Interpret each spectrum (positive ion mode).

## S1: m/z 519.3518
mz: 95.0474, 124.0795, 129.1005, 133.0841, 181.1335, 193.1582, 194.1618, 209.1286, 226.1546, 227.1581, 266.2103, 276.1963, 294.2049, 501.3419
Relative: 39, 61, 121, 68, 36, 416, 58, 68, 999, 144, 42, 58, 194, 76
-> Likely formula C28H46N4O5 ([M+H]+, ion C28H47N4O5+). Retention 9.0 min.
Annotated peaks: 129.1005 = C6H13N2O+; 193.1582 = C13H21O+; 266.2103 = C16H28NO2+; 276.1963 = C17H26NO2+; 294.2049 = C17H28NO3+; 501.3419 = C28H45N4O4+ (loss of H2O)
Possible structures (probability): CC(C)CCCCCC=CC=CC(=O)NC(C(=O)NC1CCCCNC(=O)C=CC(C)NC1=O)C(C)O as [M+H]+, p=0.43; CC(C)CCCCCC=CC=CC(=O)NC(C(=O)NC1CC(O)CCNC(=O)CCC(C)NC1=O)C(C)O as [M+H-H2O]+, p=0.06; something else, p=0.51

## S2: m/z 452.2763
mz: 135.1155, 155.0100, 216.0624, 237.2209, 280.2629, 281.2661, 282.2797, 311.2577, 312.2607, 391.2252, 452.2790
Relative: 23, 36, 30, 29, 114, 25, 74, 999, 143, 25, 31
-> lysophosphatidylethanolamine; LPE 16:1; C21H42NO7P; [M+H]+. Retention 9.6 min.
Annotated peaks: 280.2629 = C18H34NO+; 282.2797 = C18H36NO+; 311.2577 = C19H35O3+

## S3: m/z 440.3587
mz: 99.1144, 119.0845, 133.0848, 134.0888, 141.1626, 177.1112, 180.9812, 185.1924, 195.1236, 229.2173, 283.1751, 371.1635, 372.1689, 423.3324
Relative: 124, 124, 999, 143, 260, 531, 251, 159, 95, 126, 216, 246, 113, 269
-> Likely formula C22H46O7 ([M+NH4]+, ion C22H50NO7+). Retention 10.3 min.
Annotated peaks: 99.1144 = C7H15+; 119.0845 = C9H11+; 133.0848 = C6H13O3+; 141.1626 = C10H21+; 177.1112 = C8H17O4+; 283.1751 = C12H27O7+; 423.3324 = C22H47O7+ (loss of NH3)
Possible structures for C22H46O7 [M+NH4]+ (probability): CCCCCCCCCCOCCOCCOCCOCCOCCOCCO, p=0.48; CC(C)CCCCCCCOCCOCCOCCOCCOCCOCCO, p=0.05; something else, p=0.47

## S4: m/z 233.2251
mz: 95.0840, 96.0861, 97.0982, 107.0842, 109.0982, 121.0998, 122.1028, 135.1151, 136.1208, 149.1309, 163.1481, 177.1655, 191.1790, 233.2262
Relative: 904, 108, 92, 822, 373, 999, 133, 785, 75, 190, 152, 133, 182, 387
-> The ion is C17H29+. Retention 10.4 min.
Annotated peaks: 95.0840 = C7H11+; 107.0842 = C8H11+; 121.0998 = C9H13+; 135.1151 = C10H15+ (loss of C7H14); 149.1309 = C11H17+ (loss of C6H12); 163.1481 = C12H19+ (loss of C5H10); 191.1790 = C14H23+ (loss of C3H6); 233.2262 = C17H29+ (precursor)

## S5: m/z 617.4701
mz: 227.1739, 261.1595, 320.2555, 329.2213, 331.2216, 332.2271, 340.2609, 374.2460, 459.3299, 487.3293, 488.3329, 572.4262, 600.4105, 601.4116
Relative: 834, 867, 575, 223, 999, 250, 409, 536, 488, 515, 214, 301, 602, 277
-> Unassigned. Retention 10.5 min.

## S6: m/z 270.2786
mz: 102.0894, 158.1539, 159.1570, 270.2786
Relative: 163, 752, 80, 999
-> Likely formula C17H35NO ([M+H]+, ion C17H36NO+). Retention 11.2 min.
Annotated peaks: 102.0894 = C5H12NO+; 158.1539 = C9H20NO+; 270.2786 = C17H36NO+ (precursor)
Possible structures for C17H35NO [M+H]+ (probability): N-octylnonanamide, CCCCCCCCNC(=O)CCCCCCCC, p=0.14; N-(2-ethylhexyl)-3,5,5-trimethylhexanamide, CCCCC(CC)CNC(=O)CC(C)CC(C)(C)C, p=0.09; 7-methyl-N-octyloctanamide, CCCCCCCCNC(=O)CCCCCC(C)C, p=0.06; something else, p=0.71

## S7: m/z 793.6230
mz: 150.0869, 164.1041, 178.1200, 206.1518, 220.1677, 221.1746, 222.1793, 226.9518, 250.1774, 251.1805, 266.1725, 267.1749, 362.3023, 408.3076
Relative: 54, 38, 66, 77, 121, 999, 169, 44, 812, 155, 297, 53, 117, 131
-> Not annotated. Retention 13.1 min.

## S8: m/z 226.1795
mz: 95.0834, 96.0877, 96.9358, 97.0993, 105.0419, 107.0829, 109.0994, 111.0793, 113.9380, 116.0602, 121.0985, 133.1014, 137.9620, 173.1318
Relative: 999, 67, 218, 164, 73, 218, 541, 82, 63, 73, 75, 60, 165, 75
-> The ion is C13H24NO2+. Retention 13.1 min.
Annotated peaks: 95.0834 = C7H11+; 97.0993 = C7H13+; 107.0829 = C8H11+; 109.0994 = C8H13+; 111.0793 = C7H11O+; 121.0985 = C9H13+; 133.1014 = C10H13+ (loss of C3H11NO2); 173.1318 = C13H17+ (loss of 2 H2O + NH3)

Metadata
Sample origin: Photorhabdus
Mass spectrometer: impact
Study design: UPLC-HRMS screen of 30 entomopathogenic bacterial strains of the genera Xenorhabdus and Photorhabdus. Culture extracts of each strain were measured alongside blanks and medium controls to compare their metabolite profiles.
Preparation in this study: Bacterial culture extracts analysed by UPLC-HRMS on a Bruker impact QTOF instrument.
Title: Xenorhabdus Photorhabdus GoetheUni
Accession: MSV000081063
